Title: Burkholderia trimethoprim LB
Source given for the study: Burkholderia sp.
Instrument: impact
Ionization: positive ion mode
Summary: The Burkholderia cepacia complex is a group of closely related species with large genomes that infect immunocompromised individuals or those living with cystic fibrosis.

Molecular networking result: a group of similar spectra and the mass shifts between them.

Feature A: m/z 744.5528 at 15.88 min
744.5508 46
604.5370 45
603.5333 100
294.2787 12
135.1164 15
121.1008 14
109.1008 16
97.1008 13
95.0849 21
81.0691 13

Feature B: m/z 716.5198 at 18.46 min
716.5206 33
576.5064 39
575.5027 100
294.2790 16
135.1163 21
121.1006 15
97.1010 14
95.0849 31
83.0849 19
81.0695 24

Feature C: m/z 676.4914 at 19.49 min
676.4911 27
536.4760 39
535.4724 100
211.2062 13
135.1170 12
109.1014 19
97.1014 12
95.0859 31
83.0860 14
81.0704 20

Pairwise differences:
A vs C: delta m/z 68.0614, +C5H8
B vs C: delta m/z 40.0284, +C3H4

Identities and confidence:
C: Lipid: PE 31:1 (C36H70NO8P, [M+H]+).
A: Main product ions: 603.5333 C39H71O4+, 135.1164 C10H15+, 109.1008 C8H13+, 95.0849 C7H11+. PE 36:2, C41H78NO8P, [M+H]+; phosphatidylethanolamine by its class-specific fragments.
B: PE 34:2, C39H74NO8P, [M+H]+; phosphatidylethanolamine by its class-specific fragments.
